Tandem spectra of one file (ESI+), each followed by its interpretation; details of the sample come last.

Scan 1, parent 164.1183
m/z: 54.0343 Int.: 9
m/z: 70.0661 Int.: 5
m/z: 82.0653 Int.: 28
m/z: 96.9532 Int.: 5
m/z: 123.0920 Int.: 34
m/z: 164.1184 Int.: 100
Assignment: Ion formula C9H14N3+; adduct and structure open. Estimated probability 1.00. Elutes at 21.5 min.
Peaks: 54.0343 = C3H4N+; 70.0661 = C4H8N+ (loss of C5H6N2); 82.0653 = C5H8N+ (loss of C4H6N2); 123.0920 = C7H11N2+ (loss of C2H3N); 164.1184 = precursor

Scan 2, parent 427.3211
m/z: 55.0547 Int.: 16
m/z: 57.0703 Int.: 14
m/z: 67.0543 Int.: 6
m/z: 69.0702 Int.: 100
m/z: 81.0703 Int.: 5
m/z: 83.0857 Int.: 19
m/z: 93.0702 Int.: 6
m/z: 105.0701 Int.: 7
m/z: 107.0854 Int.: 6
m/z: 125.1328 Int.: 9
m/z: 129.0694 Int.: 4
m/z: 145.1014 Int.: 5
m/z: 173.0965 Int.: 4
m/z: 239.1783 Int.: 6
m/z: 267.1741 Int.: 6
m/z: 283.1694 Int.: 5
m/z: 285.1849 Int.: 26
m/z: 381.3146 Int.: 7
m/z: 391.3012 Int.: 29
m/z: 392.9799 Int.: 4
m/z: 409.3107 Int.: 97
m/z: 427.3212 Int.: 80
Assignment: Ion formula C28H43O3+; adduct and structure open. Estimated probability 1.00. Elutes at 20.1 min.
Peaks: 55.0547 = C4H7+; 57.0703 = C4H9+; 67.0543 = C5H7+; 69.0702 = C5H9+; 81.0703 = C6H9+; 83.0857 = C6H11+; 93.0702 = C7H9+; 105.0701 = C8H9+; 107.0854 = C8H11+; 125.1328 = C9H17+; 145.1014 = C11H13+; 173.0965 = C12H13O+; 267.1741 = C19H23O+; 283.1694 = C19H23O2+; 285.1849 = C19H25O2+; 391.3012 = C28H39O+ (loss of 2 H2O); 409.3107 = C28H41O2+ (loss of H2O); 427.3212 = precursor

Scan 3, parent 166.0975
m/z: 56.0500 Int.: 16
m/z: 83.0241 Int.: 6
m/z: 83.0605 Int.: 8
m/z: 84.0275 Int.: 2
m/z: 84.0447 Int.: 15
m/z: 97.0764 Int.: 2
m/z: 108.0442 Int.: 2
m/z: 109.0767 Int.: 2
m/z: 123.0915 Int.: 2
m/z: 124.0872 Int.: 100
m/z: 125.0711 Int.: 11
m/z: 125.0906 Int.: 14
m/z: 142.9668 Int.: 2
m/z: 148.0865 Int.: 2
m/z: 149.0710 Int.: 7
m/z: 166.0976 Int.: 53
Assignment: Likely formula C8H11N3O ([M+H]+, ion C8H12N3O+). Likely class: Organonitrogen compounds. Estimated probability 0.95. Elutes at 21.5 min.
Peaks: 56.0500 = C3H6N+; 83.0241 = C3H3N2O+ (loss of C5H9N); 83.0605 = C4H7N2+ (loss of C4H5NO); 84.0447 = C4H6NO+ (loss of C4H6N2); 124.0872 = C6H10N3+ (loss of C2H2O); 125.0711 = C6H9N2O+ (loss of C2H3N); 149.0710 = C8H9N2O+ (loss of NH3); 166.0976 = precursor
Ranked candidates for C8H11N3O [M+H]+: N-(4,6-dimethylpyrimidin-2-yl)acetamide, CC(=O)Nc1nc(C)cc(C)n1, p=5%; N-(2,5-dimethylpyrimidin-4-yl)acetamide, CC(=O)Nc1nc(C)ncc1C (in silico), p=5%; something else, p=90%

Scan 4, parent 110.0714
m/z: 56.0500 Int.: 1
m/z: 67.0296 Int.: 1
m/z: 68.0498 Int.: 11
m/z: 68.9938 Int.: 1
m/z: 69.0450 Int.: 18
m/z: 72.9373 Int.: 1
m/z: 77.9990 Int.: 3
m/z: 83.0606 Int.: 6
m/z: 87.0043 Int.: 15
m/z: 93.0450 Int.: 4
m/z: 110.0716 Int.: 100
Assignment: Ion formula C5H8N3+; adduct and structure open. Estimated probability 1.00. Elutes at 21.9 min.
Peaks: 56.0500 = C3H6N+ (loss of C2H2N2); 67.0296 = C3H3N2+ (loss of C2H5N); 68.0498 = C4H6N+ (loss of CH2N2); 69.0450 = C3H5N2+ (loss of C2H3N); 83.0606 = C4H7N2+ (loss of HCN); 93.0450 = C5H5N2+ (loss of NH3); 110.0716 = precursor

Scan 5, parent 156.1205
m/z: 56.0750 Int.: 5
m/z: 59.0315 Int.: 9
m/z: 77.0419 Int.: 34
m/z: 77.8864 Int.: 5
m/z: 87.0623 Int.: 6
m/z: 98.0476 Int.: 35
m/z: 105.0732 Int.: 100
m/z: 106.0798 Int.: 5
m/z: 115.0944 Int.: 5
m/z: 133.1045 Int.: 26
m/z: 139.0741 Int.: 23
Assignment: Not annotated. Elutes at 20.6 min.

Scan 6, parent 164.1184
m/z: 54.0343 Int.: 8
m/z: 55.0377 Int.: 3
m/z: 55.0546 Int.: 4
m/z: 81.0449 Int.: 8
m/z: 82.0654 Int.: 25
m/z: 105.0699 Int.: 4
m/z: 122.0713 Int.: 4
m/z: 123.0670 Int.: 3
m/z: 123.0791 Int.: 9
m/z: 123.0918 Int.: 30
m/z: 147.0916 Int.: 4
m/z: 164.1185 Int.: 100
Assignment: Ion formula C9H14N3+; adduct and structure open. Estimated probability 1.00. Elutes at 22.1 min.
Peaks: 54.0343 = C3H4N+; 55.0546 = C4H7+; 81.0449 = C4H5N2+ (loss of C5H9N); 82.0654 = C5H8N+ (loss of C4H6N2); 105.0699 = C8H9+ (loss of CH5N3); 122.0713 = C6H8N3+ (loss of C3H6); 123.0791 = C6H9N3+•; 123.0918 = C7H11N2+ (loss of C2H3N); 147.0916 = C9H11N2+ (loss of NH3); 164.1185 = precursor

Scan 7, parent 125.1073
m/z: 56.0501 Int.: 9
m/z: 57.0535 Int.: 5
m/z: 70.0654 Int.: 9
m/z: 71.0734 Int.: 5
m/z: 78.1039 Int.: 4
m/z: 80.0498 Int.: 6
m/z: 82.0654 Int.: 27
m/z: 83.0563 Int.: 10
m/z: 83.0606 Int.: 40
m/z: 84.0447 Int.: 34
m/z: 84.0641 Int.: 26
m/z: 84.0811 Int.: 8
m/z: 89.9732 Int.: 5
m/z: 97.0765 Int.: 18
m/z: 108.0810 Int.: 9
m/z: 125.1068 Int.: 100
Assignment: Ion formula C7H13N2+; adduct and structure open. Estimated probability 0.99. Elutes at 21.5 min.
Peaks: 56.0501 = C3H6N+ (loss of C4H7N); 70.0654 = C4H8N+ (loss of C3H5N); 80.0498 = C5H6N+ (loss of C2H7N); 82.0654 = C5H8N+ (loss of C2H5N); 83.0606 = C4H7N2+ (loss of C3H6); 84.0811 = C5H10N+ (loss of C2H3N); 97.0765 = C5H9N2+ (loss of C2H4); 108.0810 = C7H10N+ (loss of NH3); 125.1068 = precursor

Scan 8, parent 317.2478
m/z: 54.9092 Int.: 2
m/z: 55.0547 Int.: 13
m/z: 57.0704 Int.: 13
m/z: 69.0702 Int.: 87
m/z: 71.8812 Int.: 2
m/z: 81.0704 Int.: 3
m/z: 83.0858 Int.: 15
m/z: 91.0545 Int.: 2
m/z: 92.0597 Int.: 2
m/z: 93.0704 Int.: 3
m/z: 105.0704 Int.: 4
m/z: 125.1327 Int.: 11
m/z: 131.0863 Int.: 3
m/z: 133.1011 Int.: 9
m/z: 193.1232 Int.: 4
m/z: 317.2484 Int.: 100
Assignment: Likely formula C21H32O2 ([M+H]+, ion C21H33O2+). Estimated probability 0.84. Elutes at 21.0 min.
Peaks: 55.0547 = C4H7+; 57.0704 = C4H9+; 69.0702 = C5H9+; 83.0858 = C6H11+; 105.0704 = C8H9+; 125.1327 = C9H17+; 133.1011 = C10H13+; 193.1232 = C12H17O2+; 317.2484 = precursor

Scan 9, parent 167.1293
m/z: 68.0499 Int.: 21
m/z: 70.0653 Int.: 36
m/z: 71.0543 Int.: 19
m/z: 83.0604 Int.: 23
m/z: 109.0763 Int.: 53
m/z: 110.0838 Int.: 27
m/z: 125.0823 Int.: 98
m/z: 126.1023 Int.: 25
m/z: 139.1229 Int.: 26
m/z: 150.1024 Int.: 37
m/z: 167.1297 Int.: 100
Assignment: Ion formula C8H15N4+; adduct and structure open. Estimated probability 1.00. Elutes at 21.3 min.
Peaks: 68.0499 = C4H6N+ (loss of C4H9N3); 70.0653 = C4H8N+ (loss of C4H7N3); 83.0604 = C4H7N2+ (loss of C4H8N2); 109.0763 = C6H9N2+ (loss of C2H6N2); 125.0823 = C5H9N4+ (loss of C3H6); 126.1023 = C6H12N3+ (loss of C2H3N); 150.1024 = C8H12N3+ (loss of NH3); 167.1297 = precursor

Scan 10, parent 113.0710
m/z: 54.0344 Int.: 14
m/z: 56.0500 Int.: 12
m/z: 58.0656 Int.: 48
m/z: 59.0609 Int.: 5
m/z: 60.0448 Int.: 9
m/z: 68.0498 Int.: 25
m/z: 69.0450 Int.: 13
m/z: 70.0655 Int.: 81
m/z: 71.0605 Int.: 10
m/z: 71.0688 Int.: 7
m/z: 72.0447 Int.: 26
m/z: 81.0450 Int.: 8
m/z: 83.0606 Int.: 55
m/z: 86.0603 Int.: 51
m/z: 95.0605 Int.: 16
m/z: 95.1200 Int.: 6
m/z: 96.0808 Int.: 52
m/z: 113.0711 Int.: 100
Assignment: Ion formula C5H9N2O+; adduct and structure open. Estimated probability 1.00. Elutes at 22.0 min.
Peaks: 54.0344 = C3H4N+ (loss of C2H5NO); 56.0500 = C3H6N+ (loss of C2H3NO); 58.0656 = C3H8N+ (loss of C2HNO); 59.0609 = C2H7N2+ (loss of C3H2O); 60.0448 = C2H6NO+ (loss of C3H3N); 68.0498 = C4H6N+ (loss of CH3NO); 69.0450 = C3H5N2+ (loss of C2H4O); 70.0655 = C4H8N+ (loss of HNCO); 71.0605 = C3H7N2+ (loss of C2H2O); 72.0447 = C3H6NO+ (loss of C2H3N); 81.0450 = C4H5N2+ (loss of CH4O); 83.0606 = C4H7N2+ (loss of CH2O); 86.0603 = C4H8NO+ (loss of HCN); 95.0605 = C5H7N2+ (loss of H2O); 113.0711 = precursor

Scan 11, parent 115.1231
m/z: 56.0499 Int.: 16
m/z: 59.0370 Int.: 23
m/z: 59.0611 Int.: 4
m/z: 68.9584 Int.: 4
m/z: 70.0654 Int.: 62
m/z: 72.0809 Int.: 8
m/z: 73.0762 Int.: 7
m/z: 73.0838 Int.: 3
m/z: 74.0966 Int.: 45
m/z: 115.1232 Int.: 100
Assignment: Ion formula C6H15N2+; adduct and structure open. Likely class: Organonitrogen compounds. Estimated probability 1.00. Elutes at 20.4 min.
Peaks: 56.0499 = C3H6N+ (loss of C3H9N); 59.0611 = C2H7N2+ (loss of C4H8); 70.0654 = C4H8N+ (loss of C2H7N); 72.0809 = C4H10N+ (loss of C2H5N); 73.0762 = C3H9N2+ (loss of C3H6); 74.0966 = C4H12N+ (loss of C2H3N); 115.1232 = precursor

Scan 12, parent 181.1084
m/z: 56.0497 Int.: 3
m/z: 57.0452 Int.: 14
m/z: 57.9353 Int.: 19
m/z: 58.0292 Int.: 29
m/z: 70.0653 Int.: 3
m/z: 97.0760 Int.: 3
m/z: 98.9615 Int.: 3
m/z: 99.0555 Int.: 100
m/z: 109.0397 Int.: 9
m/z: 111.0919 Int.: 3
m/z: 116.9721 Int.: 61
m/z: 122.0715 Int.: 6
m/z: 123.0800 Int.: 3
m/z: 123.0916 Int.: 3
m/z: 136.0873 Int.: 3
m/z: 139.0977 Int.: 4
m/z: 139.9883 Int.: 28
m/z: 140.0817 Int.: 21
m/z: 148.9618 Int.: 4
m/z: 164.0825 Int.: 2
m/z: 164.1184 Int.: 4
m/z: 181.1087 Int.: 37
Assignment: Ion formula C8H13N4O+; adduct and structure open. Another ion of the same compound would help confirm this. Estimated probability 0.98. Elutes at 20.8 min.
Peaks: 57.0452 = C2H5N2+; 58.0292 = C2H4NO+; 99.0555 = C4H7N2O+ (loss of C4H6N2); 109.0397 = C5H5N2O+ (loss of C3H8N2); 122.0715 = C6H8N3+ (loss of C2H5NO); 140.0817 = C6H10N3O+ (loss of C2H3N); 181.1087 = precursor

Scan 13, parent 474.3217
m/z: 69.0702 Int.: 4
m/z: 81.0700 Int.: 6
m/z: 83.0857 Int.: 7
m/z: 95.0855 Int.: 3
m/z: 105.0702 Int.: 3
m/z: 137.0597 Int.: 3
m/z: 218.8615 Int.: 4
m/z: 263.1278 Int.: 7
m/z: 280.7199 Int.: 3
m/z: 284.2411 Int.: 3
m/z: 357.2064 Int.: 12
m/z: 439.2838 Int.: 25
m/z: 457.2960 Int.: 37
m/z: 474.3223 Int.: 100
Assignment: Ion formula C28H44NO5+; adduct and structure open. Estimated probability 0.95. Elutes at 19.8 min.
Peaks: 69.0702 = C5H9+; 81.0700 = C6H9+; 83.0857 = C6H11+; 95.0855 = C7H11+; 105.0702 = C8H9+; 137.0597 = C8H9O2+; 263.1278 = C15H19O4+; 357.2064 = C22H29O4+; 457.2960 = C28H41O5+ (loss of NH3); 474.3223 = precursor

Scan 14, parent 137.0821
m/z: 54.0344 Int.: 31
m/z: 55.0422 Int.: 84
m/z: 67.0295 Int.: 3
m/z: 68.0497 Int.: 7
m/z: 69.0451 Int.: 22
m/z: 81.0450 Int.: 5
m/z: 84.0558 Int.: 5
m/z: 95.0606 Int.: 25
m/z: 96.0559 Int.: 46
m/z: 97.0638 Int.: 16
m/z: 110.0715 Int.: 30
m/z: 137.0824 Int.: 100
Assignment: Ion formula C6H9N4+; adduct and structure open. Estimated probability 1.00. Elutes at 21.7 min.
Peaks: 54.0344 = C3H4N+ (loss of C3H5N3); 68.0497 = C4H6N+ (loss of C2H3N3); 69.0451 = C3H5N2+ (loss of C3H4N2); 81.0450 = C4H5N2+ (loss of C2H4N2); 84.0558 = C3H6N3+ (loss of C3H3N); 95.0606 = C5H7N2+ (loss of CH2N2); 96.0559 = C4H6N3+ (loss of C2H3N); 110.0715 = C5H8N3+ (loss of HCN); 137.0824 = precursor

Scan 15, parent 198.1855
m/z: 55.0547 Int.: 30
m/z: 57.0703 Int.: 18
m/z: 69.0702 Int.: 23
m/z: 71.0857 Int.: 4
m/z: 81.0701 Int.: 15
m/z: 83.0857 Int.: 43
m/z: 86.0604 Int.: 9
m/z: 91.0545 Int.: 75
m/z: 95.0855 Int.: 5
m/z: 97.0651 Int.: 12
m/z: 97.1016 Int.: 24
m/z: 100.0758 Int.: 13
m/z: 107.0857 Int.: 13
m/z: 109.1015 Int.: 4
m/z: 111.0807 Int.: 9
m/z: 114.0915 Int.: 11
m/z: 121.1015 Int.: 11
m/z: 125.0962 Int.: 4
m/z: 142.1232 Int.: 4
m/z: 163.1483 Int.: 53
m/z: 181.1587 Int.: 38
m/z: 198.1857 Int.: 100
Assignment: Ion formula C12H24NO+; adduct and structure open. Estimated probability 1.00. Elutes at 20.5 min.
Peaks: 55.0547 = C4H7+; 57.0703 = C4H9+; 69.0702 = C5H9+; 71.0857 = C5H11+; 81.0701 = C6H9+; 83.0857 = C6H11+; 86.0604 = C4H8NO+; 91.0545 = C7H7+; 95.0855 = C7H11+; 97.0651 = C6H9O+; 97.1016 = C7H13+; 100.0758 = C5H10NO+ (loss of C7H14); 107.0857 = C8H11+ (loss of C4H13NO); 109.1015 = C8H13+ (loss of C4H11NO); 111.0807 = C7H11O+ (loss of C5H13N); 114.0915 = C6H12NO+ (loss of C6H12); 121.1015 = C9H13+ (loss of C3H11NO); 125.0962 = C8H13O+ (loss of C4H11N); 142.1232 = C8H16NO+ (loss of C4H8); 163.1483 = C12H19+ (loss of H2O + NH3); 181.1587 = C12H21O+ (loss of NH3); 198.1857 = precursor
Ranked candidates for C12H25NO2 [M+H-H2O]+: 3-hydroxydodecanamide, CCCCCCCCCC(O)CC(N)=O, p=7%; CCCCCCC(O)CCCCC(N)=O (in silico), p=3%; something else, p=90%

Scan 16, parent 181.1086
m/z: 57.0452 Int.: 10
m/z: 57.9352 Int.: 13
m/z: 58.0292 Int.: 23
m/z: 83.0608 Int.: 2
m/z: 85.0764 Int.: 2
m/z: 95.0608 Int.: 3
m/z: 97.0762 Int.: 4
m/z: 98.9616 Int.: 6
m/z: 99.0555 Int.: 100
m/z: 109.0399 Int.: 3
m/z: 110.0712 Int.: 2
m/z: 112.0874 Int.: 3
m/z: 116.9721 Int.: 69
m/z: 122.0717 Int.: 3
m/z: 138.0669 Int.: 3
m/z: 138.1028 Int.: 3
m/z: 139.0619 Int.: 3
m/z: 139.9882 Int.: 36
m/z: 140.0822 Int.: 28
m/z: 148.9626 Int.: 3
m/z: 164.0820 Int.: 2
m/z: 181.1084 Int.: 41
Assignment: Ion formula C8H13N4O+; adduct and structure open. Another ion of the same compound would help confirm this. Estimated probability 0.98. Elutes at 21.7 min.
Peaks: 57.0452 = C2H5N2+; 58.0292 = C2H4NO+; 99.0555 = C4H7N2O+ (loss of C4H6N2); 140.0822 = C6H10N3O+ (loss of C2H3N); 181.1084 = precursor

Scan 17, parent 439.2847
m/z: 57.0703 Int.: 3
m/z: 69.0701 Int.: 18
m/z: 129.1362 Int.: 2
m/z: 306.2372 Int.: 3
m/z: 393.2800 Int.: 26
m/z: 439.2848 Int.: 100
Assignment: Best ion formula, uncertain: C28H39O4+. Estimated probability 0.89. Elutes at 19.7 min.
Peaks: 57.0703 = C4H9+; 69.0701 = C5H9+; 393.2800 = C27H37O2+ (loss of CH2O2); 439.2848 = precursor

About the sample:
Species: Camellia sinensis
Mass spectrometer: Thermo Q-Exactive Focus
Study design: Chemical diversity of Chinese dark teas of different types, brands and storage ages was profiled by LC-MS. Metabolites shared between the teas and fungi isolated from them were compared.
Run details: material: dark tea leaves
Data set: 20211130 LC-MS dataFiles ChineseDarkTeas Fungi
Keywords: Chinese dark teas, fungi
Repository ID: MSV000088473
